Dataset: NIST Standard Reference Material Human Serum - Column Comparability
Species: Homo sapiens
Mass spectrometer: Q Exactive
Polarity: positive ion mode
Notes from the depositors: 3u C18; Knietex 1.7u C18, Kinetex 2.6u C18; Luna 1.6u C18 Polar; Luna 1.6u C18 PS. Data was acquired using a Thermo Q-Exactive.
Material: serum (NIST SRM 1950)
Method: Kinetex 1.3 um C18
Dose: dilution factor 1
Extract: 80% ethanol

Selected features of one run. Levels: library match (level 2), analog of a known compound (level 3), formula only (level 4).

{"Id": 1, "PrecMz": 340.2844, "Charge": "1+", "RtSeconds": 485, "productMz": [55.0547, 57.0703, 60.0448, 67.0545, 69.0702, 81.0699, 83.0855, 95.0855, 97.1012, 109.1009, 111.1168, 133.1008, 142.1588, 147.1170, 154.1223, 172.1333, 245.2260, 263.2367, 280.2630, 298.2733, 322.2734, 340.2847], "intensity": [4, 5, 24, 3, 9, 9, 9, 6, 9, 7, 3, 4, 8, 3, 3, 5, 3, 6, 10, 19, 4, 100], "ann": ["C4H7+", "C4H9+", "C2H6NO+", "C5H7+", "C5H9+", "C6H9+", "C6H11+", "C7H11+", "C7H13+", "C8H13+", "C8H15+", "C10H13+", "C9H20N+", "C11H15+", "C9H16NO+", "C9H18NO2+", "C18H29+ (loss of C2H9NO3)", "C18H31O+ (loss of C2H7NO2)", "C18H34NO+ (loss of C2H4O2)", "C18H36NO2+ (loss of C2H2O)", "C20H36NO2+ (loss of H2O)", "C20H38NO3+ precursor"]}
Call: Composition C20H38NO3+; not identified further. (p = 1.00)

{"Id": 2, "PrecMz": 532.3727, "Charge": "1+", "RtSeconds": 486, "productMz": [69.9943, 73.0893, 73.8953, 86.0964, 87.1001, 104.1069, 105.1104, 129.8918, 135.9632, 146.9817, 297.1362, 411.8853, 472.2888, 473.3000, 474.3009, 532.3739], "intensity": [2, 1, 1, 21, 1, 100, 3, 2, 1, 7, 1, 2, 2, 71, 11, 24], "ann": ["", "", "", "C5H12N+", "", "C5H14NO+", "", "", "", "C2H5NaO4P+", "", "", "", "C23H47NaO6P+ (loss of C3H9N)", "", "C26H56NNaO6P+ precursor"]}
Call: C26H56NO6P, seen as [M+Na]+: LPC O-18:0. Branching and the place of the chain on the backbone are not determined.

{"Id": 3, "PrecMz": 384.3101, "Charge": "1+", "RtSeconds": 486, "productMz": [57.0704, 71.0859, 85.1014, 86.0962, 89.0597, 95.0856, 121.0646, 133.0857, 139.0760, 140.1453, 165.0907, 184.0731, 227.1276, 264.2688, 269.1429, 295.2604, 337.8334], "intensity": [31, 38, 49, 6, 37, 9, 72, 13, 9, 6, 68, 35, 100, 8, 7, 7, 7], "ann": ["C4H9+", "C5H11+", "C6H13+", "C5H12N+", "", "C7H11+", "C8H9O+", "", "C8H11O2+", "", "C10H13O2+", "C9H12O4+•", "C12H19O4+", "C18H34N+", "", "", ""]}
Call: The ion is best explained as C22H42NO4+.

{"Id": 4, "PrecMz": 576.4017, "Charge": "1+", "RtSeconds": 491, "productMz": [86.0964, 104.1069, 124.9999, 184.0732, 447.6971, 558.3831, 576.4054], "intensity": [22, 69, 5, 100, 5, 6, 20], "ann": ["C5H12N+", "C5H14NO+", "C2H6O4P+", "C5H15NO4P+", "", "", "C30H59NO7P+ precursor"]}
Call: Fragments are those of a lysophosphatidylcholine. Mass fits LPC 22:2, C30H58NO7P, as [M+H]+. Double-bond position and branching are not determined.

{"Id": 5, "PrecMz": 456.4031, "Charge": "1+", "RtSeconds": 492, "productMz": [57.0703, 60.0813, 67.0545, 71.0859, 81.0700, 85.0284, 109.1009, 184.0728, 257.7183, 420.4601, 456.4055], "intensity": [4, 5, 3, 2, 5, 100, 5, 13, 3, 3, 57], "ann": ["", "C3H10N+", "", "", "C6H9+", "C4H5O2+", "C8H13+", "", "", "", "C27H54NO4+ precursor"]}
Call: Composition C27H54NO4+; not identified further. Likely class: Fatty Acyls. (p = 1.00)

{"Id": 6, "PrecMz": 570.4601, "Charge": "1+", "RtSeconds": 494, "productMz": [57.0704, 69.0699, 71.0861, 81.0699, 85.1012, 87.0439, 89.0597, 90.9774, 133.0859, 177.1124, 181.0979, 184.0729, 228.2309, 237.1580, 242.1822, 265.2645, 283.1765, 371.2273, 432.5074], "intensity": [15, 5, 4, 3, 5, 4, 100, 3, 64, 25, 7, 5, 3, 5, 3, 3, 4, 23, 4], "ann": ["C4H9+", "C5H9+", "C5H11+", "", "C6H13+", "", "C4H9O2+", "", "C6H13O3+", "C8H17O4+", "", "", "", "", "", "", "", "C16H35O9+", ""]}
Call: C29H64NO9+; most likely C29H60O9 as [M+NH4]+. No structure assigned. (p = 0.93).
Candidates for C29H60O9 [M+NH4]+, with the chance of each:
- CCCCCCCCCCCC(C)OCCOCCOCCOCCOCCOCCOCCOCCO (0.26)
- CCCCCCCCCCCCCOCCOCCOCCOCCOCCOCCOCCOCCO (0.14)
- CCCCCCCCCCC(CC)OCCOCCOCCOCCOCCOCCOCCOCCO (in silico) (0.04)
- CCCCCCC(CCCCCC)OCCOCCOCCOCCOCCOCCOCCOCCO (in silico) (0.03)
- none of these (0.53)

{"Id": 7, "PrecMz": 279.2311, "Charge": "1+", "RtSeconds": 499, "productMz": [57.0703, 67.0545, 69.0702, 79.0543, 81.0700, 83.0857, 93.0698, 95.0855, 97.1009, 105.0697, 107.0853, 109.1011, 121.1010, 123.1166, 135.1168, 137.1325, 149.0233, 149.1326, 192.9111, 204.0437, 210.9210, 279.2313], "intensity": [9, 79, 12, 9, 100, 8, 8, 91, 6, 6, 8, 63, 10, 42, 6, 13, 49, 7, 7, 7, 15, 37], "ann": ["C4H9+", "C5H7+", "C5H9+", "C6H7+", "C6H9+", "C6H11+", "C7H9+", "C7H11+", "C7H13+", "C8H9+", "C8H11+", "C8H13+", "C9H13+", "C9H15+", "C10H15+", "C10H17+", "", "C11H17+", "", "", "", "C18H31O2+ precursor"]}
Call: Composition C18H31O2+; not identified further. (p = 1.00)

{"Id": 8, "PrecMz": 429.2609, "Charge": "1+", "RtSeconds": 501, "productMz": [57.0703, 67.0546, 69.0338, 69.0702, 71.0858, 81.0700, 83.0856, 85.0284, 85.1013, 95.0855, 97.0284, 97.1010, 109.1010, 111.1167, 123.1167, 127.0389, 169.1201, 189.0159, 267.2678, 301.1403, 317.1360, 429.2607], "intensity": [16, 4, 14, 6, 17, 10, 7, 5, 9, 16, 5, 10, 11, 4, 6, 11, 7, 6, 8, 7, 10, 100], "ann": ["C4H9+", "C5H7+", "C4H5O+", "C5H9+", "C5H11+", "C6H9+", "C6H11+", "C4H5O2+", "C6H13+", "C7H11+", "C5H5O2+", "C7H13+", "C8H13+", "C8H15+", "C9H15+", "C6H7O3+", "C8H18NaO2+", "C8H6NaO4+", "C18H35O+", "C16H22NaO4+", "C16H22NaO5+", "C24H38NaO5+ precursor"]}
Call: C24H38NaO5+; most likely C24H38O5 as [M+Na]+. No structure assigned. (p = 0.96)

{"Id": 9, "PrecMz": 407.2789, "Charge": "1+", "RtSeconds": 501, "productMz": [57.0703, 69.0701, 71.0858, 86.0967, 95.0854, 111.1169, 124.9999, 129.1272, 149.0233, 150.0267, 167.0336, 184.0732, 251.0465, 262.2528, 264.2677, 303.1459, 321.1556, 335.1674, 389.3447], "intensity": [11, 20, 14, 4, 2, 9, 2, 5, 100, 4, 9, 22, 2, 5, 5, 3, 2, 1, 4], "ann": ["C4H9+", "C5H9+", "C5H11+", "", "", "C8H15+", "", "C8H17O+", "C8H5O3+", "", "C8H7O4+", "C9H12O4+•", "", "", "", "", "", "", ""]}
Call: C24H39O5+; most likely C24H38O5 as [M+H]+. No structure assigned. (p = 0.95)

{"Id": 10, "PrecMz": 484.3990, "Charge": "1+", "RtSeconds": 510, "productMz": [67.0547, 69.0701, 71.0858, 81.0701, 93.0699, 95.0854, 99.0804, 107.0856, 109.1012, 119.0856, 133.1013, 141.1272, 175.1476, 305.2460, 315.2672, 389.3404, 395.3292, 403.3578, 413.3424, 431.3519, 432.3568, 449.3615], "intensity": [10, 7, 7, 23, 9, 29, 8, 8, 17, 7, 8, 24, 6, 7, 6, 7, 21, 36, 47, 100, 8, 28], "ann": ["C5H7+", "C5H9+", "C5H11+", "C6H9+", "C7H9+", "C7H11+", "C6H11O+", "C8H11+", "C8H13+", "C9H11+", "C10H13+", "C9H17O+", "C13H19+", "", "", "C26H45O2+ (loss of C2H9NO3)", "C28H43O+ (loss of H11NO4)", "C27H47O2+ (loss of CH7NO3)", "C28H45O2+ (loss of H9NO3)", "C28H47O3+ (loss of 2 H2O + NH3)", "", "C28H49O4+ (loss of H2O + NH3)"]}
Call: Ion formula probably C28H54NO5+. (p = 0.90)

{"Id": 11, "PrecMz": 255.2313, "Charge": "1+", "RtSeconds": 513, "productMz": [55.0547, 57.0703, 69.0701, 71.0857, 81.0700, 83.0856, 85.1011, 89.0597, 95.0855, 97.0647, 97.1010, 107.0856, 109.1012, 111.0805, 121.1010, 123.1165, 125.0959, 135.1166, 139.1117, 149.1326, 163.1483, 219.2106], "intensity": [20, 100, 86, 95, 86, 98, 57, 38, 72, 23, 65, 23, 44, 20, 64, 36, 21, 54, 21, 32, 54, 76], "ann": ["C4H7+", "C4H9+", "C5H9+", "C5H11+", "C6H9+", "C6H11+", "C6H13+", "", "C7H11+", "C6H9O+", "C7H13+", "C8H11+", "C8H13+", "C7H11O+", "C9H13+", "C9H15+", "C8H13O+", "C10H15+", "C9H15O+", "", "", "C16H27+ (loss of 2 H2O)"]}
Call: Composition C16H31O2+; not identified further. (p = 1.00)

{"Id": 12, "PrecMz": 356.3519, "Charge": "1+", "RtSeconds": 513, "productMz": [55.0548, 57.0703, 69.0701, 71.0859, 81.0701, 83.0856, 90.9766, 95.0855, 97.1012, 100.0756, 109.1012, 111.1168, 114.0915, 121.1013, 125.0959, 128.1068, 135.1167, 149.1325, 184.0731, 303.3038, 321.3143, 338.3410], "intensity": [14, 29, 36, 21, 29, 41, 27, 26, 48, 14, 26, 23, 18, 22, 15, 12, 26, 13, 14, 28, 37, 100], "ann": ["C4H7+", "C4H9+", "C5H9+", "C5H11+", "C6H9+", "C6H11+", "", "C7H11+", "C7H13+", "C5H10NO+", "C8H13+", "C8H15+", "C6H12NO+", "C9H13+", "C8H13O+", "C7H14NO+", "C10H15+", "C11H17+", "", "C22H39+ (loss of 2 H2O + NH3)", "C22H41O+ (loss of H2O + NH3)", "C22H44NO+ (loss of H2O)"]}
Call: Composition C22H46NO2+; not identified further. (p = 1.00)

{"Id": 13, "PrecMz": 574.3835, "Charge": "1+", "RtSeconds": 514, "productMz": [57.0701, 71.0857, 86.0964, 95.0855, 104.1068, 105.1102, 146.9815, 369.3355, 515.3105, 516.3126, 574.3849], "intensity": [2, 2, 17, 1, 100, 2, 17, 7, 46, 7, 14], "ann": ["", "", "C5H12N+", "", "C5H14NO+", "", "C2H5NaO4P+", "C23H45O3+", "C25H49NaO7P+ (loss of C3H9N)", "", "C28H58NNaO7P+ precursor"]}
Call: C28H58NNaO7P+; most likely C28H58NO7P as [M+Na]+. No structure assigned. (p = 1.00)

{"Id": 14, "PrecMz": 329.2469, "Charge": "1+", "RtSeconds": 515, "productMz": [67.0545, 79.0544, 81.0700, 91.0542, 93.0699, 95.0855, 105.0700, 107.0856, 109.1009, 119.0855, 121.1011, 131.0855, 133.1010, 135.1169, 145.1009, 147.1169, 161.1327, 173.1324, 175.1478, 184.0732, 215.1793, 329.2473], "intensity": [22, 13, 23, 16, 28, 23, 14, 17, 19, 28, 26, 18, 25, 19, 16, 21, 15, 15, 16, 24, 13, 100], "ann": ["C5H7+", "C6H7+", "C6H9+", "C7H7+", "C7H9+", "C7H11+", "C8H9+", "C8H11+", "C8H13+", "C9H11+", "C9H13+", "C10H11+", "C10H13+", "C10H15+", "C11H13+", "C11H15+", "C12H17+", "C13H17+", "C13H19+", "", "C16H23+", "C22H33O2+ precursor"]}
Call: Level 4: C22H33O2+.

{"Id": 15, "PrecMz": 494.3593, "Charge": "1+", "RtSeconds": 517, "productMz": [67.0544, 71.0858, 81.0699, 84.0809, 95.0855, 109.1008, 131.0855, 147.1172, 155.0104, 184.0741, 322.3464, 322.3848, 323.3494, 340.3573, 341.3620, 343.2624, 344.2655, 420.3213, 439.3568, 457.3696, 476.3440, 494.3600], "intensity": [3, 4, 3, 4, 4, 4, 3, 3, 9, 3, 100, 3, 10, 37, 3, 4, 3, 6, 3, 3, 15, 23], "ann": ["", "", "", "", "", "", "", "", "C3H8O5P+", "", "C22H44N+", "", "", "C22H46NO+", "", "", "", "", "", "", "", "C25H53NO6P+ precursor"]}
Call: Tentative: LPE O-20:1 (C25H52NO6P, [M+H]+). Double-bond position and branching are not determined.

{"Id": 16, "PrecMz": 467.3726, "Charge": "1+", "RtSeconds": 517, "productMz": [57.0704, 67.0546, 69.0702, 81.0699, 83.0856, 93.0698, 95.0854, 97.1012, 109.1013, 119.0853, 121.1012, 123.1169, 133.1010, 175.1485, 184.0732, 265.2162, 319.2619, 389.3414, 403.3578, 413.3413, 431.3523, 432.3512], "intensity": [12, 30, 28, 58, 12, 15, 55, 14, 38, 15, 15, 15, 13, 11, 13, 34, 17, 16, 67, 95, 100, 12], "ann": ["C4H9+", "C5H7+", "C5H9+", "C6H9+", "C6H11+", "C7H9+", "C7H11+", "C7H13+", "C8H13+", "C9H11+", "C9H13+", "C9H15+", "C10H13+", "C13H19+", "C9H12O4+•", "C17H29O2+", "C21H35O2+", "C26H45O2+ (loss of C2H6O3)", "C27H47O2+ (loss of CH2O2 + H2O)", "C28H45O2+ (loss of 3 H2O)", "C28H47O3+ (loss of 2 H2O)", ""]}
Call: C28H51O5+; most likely C28H50O5 as [M+H]+. No structure assigned. (p = 0.82)

{"Id": 17, "PrecMz": 255.2102, "Charge": "1+", "RtSeconds": 518, "productMz": [55.0547, 57.0704, 69.0703, 71.0858, 81.0702, 83.0856, 85.1014, 95.0855, 97.1013, 107.0855, 111.1169, 119.0851, 121.1007, 157.1013, 171.1165, 173.1321, 175.1481, 185.1326, 190.0012, 199.1479, 213.1633, 255.2106], "intensity": [9, 29, 43, 12, 25, 24, 10, 32, 21, 23, 9, 9, 11, 30, 39, 21, 10, 58, 27, 44, 10, 100], "ann": ["C4H7+", "C4H9+", "C5H9+", "C5H11+", "C6H9+", "C6H11+", "C6H13+", "C7H11+", "C7H13+", "C8H11+", "C8H15+", "C9H11+", "C9H13+", "C12H13+ (loss of C7H14)", "C13H15+ (loss of C6H12)", "C13H17+ (loss of C6H10)", "C13H19+ (loss of C6H8)", "C14H17+ (loss of C5H10)", "", "C15H19+ (loss of C4H8)", "C16H21+ (loss of C3H6)", "C19H27+ precursor"]}
Call: Composition C19H27+; not identified further. (p = 0.99)

{"Id": 18, "PrecMz": 484.4358, "Charge": "1+", "RtSeconds": 520, "productMz": [57.0703, 60.0812, 62.9820, 67.0546, 71.0858, 81.0700, 83.0857, 85.0285, 85.1015, 95.0854, 109.1013, 144.1022, 403.3586, 413.3410, 425.3633, 431.3501, 432.3550, 447.3470, 484.4361], "intensity": [1, 12, 1, 4, 2, 4, 1, 100, 1, 4, 2, 3, 3, 2, 4, 6, 1, 2, 50], "ann": ["", "C3H10N+", "", "", "", "C6H9+", "", "C4H5O2+", "", "C7H11+", "", "", "", "", "", "", "", "", "C29H58NO4+ precursor"]}
Call: Level 3: CAR 22:0 | C29H57NO4 | [M+H]+.

{"Id": 19, "PrecMz": 281.2466, "Charge": "1+", "RtSeconds": 523, "productMz": [55.0547, 57.0704, 67.0545, 69.0702, 71.0858, 81.0700, 83.0856, 95.0855, 97.1011, 107.0854, 109.1010, 111.1168, 119.0858, 121.1012, 123.1166, 133.1011, 135.1168, 147.1169, 161.1326, 175.1482, 245.2260, 263.2366], "intensity": [38, 33, 23, 100, 30, 54, 94, 56, 98, 23, 45, 49, 23, 25, 27, 37, 28, 31, 22, 22, 56, 37], "ann": ["C4H7+", "C4H9+", "C5H7+", "C5H9+", "C5H11+", "C6H9+", "C6H11+", "C7H11+", "C7H13+", "C8H11+", "C8H13+", "C8H15+", "C9H11+", "C9H13+", "C9H15+", "C10H13+", "C10H15+", "C11H15+", "", "", "C18H29+ (loss of 2 H2O)", "C18H31O+ (loss of H2O)"]}
Call: Composition C18H33O2+; not identified further. Likely class: Fatty Acyls. (p = 1.00)

{"Id": 20, "PrecMz": 263.2363, "Charge": "1+", "RtSeconds": 523, "productMz": [57.0703, 67.0545, 81.0700, 83.0854, 93.0698, 95.0855, 105.0698, 107.0856, 109.1012, 119.0854, 121.1010, 123.1167, 133.1012, 135.1164, 147.1167, 149.1322, 161.1324, 163.1484, 165.1635, 175.1483, 245.2261, 263.2364], "intensity": [20, 45, 80, 19, 22, 71, 15, 14, 65, 16, 22, 32, 23, 19, 30, 20, 18, 15, 14, 16, 69, 100], "ann": ["C4H9+", "C5H7+", "C6H9+", "C6H11+", "C7H9+", "C7H11+", "C8H9+", "C8H11+", "C8H13+", "C9H11+", "C9H13+", "C9H15+", "C10H13+", "C10H15+", "C11H15+", "C11H17+", "C12H17+", "C12H19+", "C12H21+ (loss of C6H10O)", "C13H19+ (loss of C5H12O)", "C18H29+ (loss of H2O)", "C18H31O+ precursor"]}
Call: Composition C18H31O+; not identified further. (p = 1.00) May be an in-source fragment of 19.

{"Id": 21, "PrecMz": 265.2520, "Charge": "1+", "RtSeconds": 526, "productMz": [55.0546, 57.0703, 65.8866, 67.0546, 69.0701, 81.0701, 83.0858, 93.0698, 95.0855, 97.0646, 97.1012, 109.1012, 111.1163, 121.1011, 135.1168, 147.1164, 149.1327, 165.1644, 166.0534, 247.2411, 265.2523], "intensity": [8, 12, 5, 14, 42, 35, 13, 9, 39, 7, 26, 30, 12, 32, 31, 6, 6, 7, 6, 14, 100], "ann": ["C4H7+", "C4H9+", "", "C5H7+", "C5H9+", "C6H9+", "C6H11+", "C7H9+", "C7H11+", "C6H9O+", "C7H13+", "C8H13+", "C8H15+", "C9H13+", "C10H15+", "", "C11H17+", "C12H21+", "", "C18H31+ (loss of H2O)", "C18H33O+ precursor"]}
Call: C18H34O2, seen as [M+H-H2O]+: FA 18:1. The chain is known only by its carbons and double bonds.

{"Id": 22, "PrecMz": 510.4515, "Charge": "1+", "RtSeconds": 529, "productMz": [57.0704, 60.0812, 67.0545, 69.0702, 71.0857, 81.0701, 83.0856, 85.0284, 95.0854, 104.1073, 109.1011, 121.1010, 131.0855, 133.1010, 184.0735, 343.2638, 370.2552, 370.7581, 439.3598, 457.3661, 475.3773, 510.4511], "intensity": [11, 10, 5, 5, 11, 11, 5, 100, 16, 22, 6, 5, 5, 5, 12, 5, 18, 6, 19, 18, 17, 44], "ann": ["C4H9+", "C3H10N+", "C5H7+", "C5H9+", "C5H11+", "C6H9+", "C6H11+", "C4H5O2+", "C7H11+", "C5H14NO+", "C8H13+", "C9H13+", "C10H11+", "C10H13+", "C9H12O4+•", "", "", "", "", "", "", "C31H60NO4+ precursor"]}
Call: Composition C31H60NO4+; not identified further. (p = 0.91)

{"Id": 23, "PrecMz": 723.5410, "Charge": "1+", "RtSeconds": 533, "productMz": [63.9708, 72.0211, 79.0541, 86.0964, 93.0700, 95.0853, 106.8837, 119.0855, 146.9817, 184.0737, 206.8634, 266.2803, 342.3806, 361.2744, 540.4739, 541.4777, 664.4665, 665.4709, 704.3980, 723.5412], "intensity": [2, 2, 3, 56, 3, 4, 3, 3, 44, 7, 3, 3, 5, 17, 100, 14, 48, 5, 4, 16], "ann": ["", "", "", "C5H12N+", "", "C7H11+", "", "", "C2H5NaO4P+", "", "", "", "", "", "C34H63NNaO2+", "", "C36H68NNaO6P+ (loss of C3H9N)", "", "", "C39H77N2NaO6P+ precursor"]}
Call: Lipid SM 34:2;O2 (C39H77N2O6P, [M+Na]+); chains and positions are not fixed. (p = 0.96)

{"Id": 24, "PrecMz": 423.3463, "Charge": "1+", "RtSeconds": 534, "productMz": [55.0547, 57.0703, 67.0546, 69.0701, 71.0859, 81.0700, 83.0859, 93.0695, 95.0851, 97.1012, 109.1017, 121.1011, 123.1166, 133.1013, 135.1164, 149.0236, 184.0732, 343.1961, 369.3159, 387.3255, 388.3302, 405.3386], "intensity": [8, 11, 10, 10, 9, 30, 12, 9, 14, 7, 9, 10, 8, 8, 10, 33, 9, 7, 12, 100, 20, 12], "ann": ["C4H7+", "C4H9+", "C5H7+", "C5H9+", "C5H11+", "C6H9+", "C6H11+", "C7H9+", "C7H11+", "C7H13+", "C8H13+", "C9H13+", "C9H15+", "C10H13+", "C10H15+", "", "", "", "C26H41O+ (loss of 3 H2O)", "C26H43O2+ (loss of 2 H2O)", "", ""]}
Call: Composition C26H47O4+; not identified further. (p = 0.99)

{"Id": 25, "PrecMz": 226.1799, "Charge": "1+", "RtSeconds": 543, "productMz": [67.0545, 79.0543, 81.0700, 83.0856, 90.9766, 93.0698, 95.0854, 107.0854, 114.9561, 115.9640, 116.9718, 117.9796, 121.1010, 131.0854, 132.9667, 149.1325, 161.9695, 163.1480, 173.1324, 191.1429, 209.1532, 226.1801], "intensity": [35, 20, 96, 22, 77, 40, 91, 55, 32, 26, 33, 81, 26, 44, 25, 24, 99, 37, 100, 26, 22, 35], "ann": ["C5H7+", "C6H7+", "C6H9+", "C6H11+", "", "C7H9+", "C7H11+", "C8H11+", "", "", "", "", "C9H13+", "C10H11+ (loss of C3H13NO2)", "", "C11H17+ (loss of C2H7NO2)", "", "C12H19+ (loss of CH5NO2)", "C13H17+ (loss of 2 H2O + NH3)", "C13H19O+ (loss of H2O + NH3)", "C13H21O2+ (loss of NH3)", "C13H24NO2+ precursor"]}
Call: Composition C13H24NO2+; not identified further. (p = 1.00)
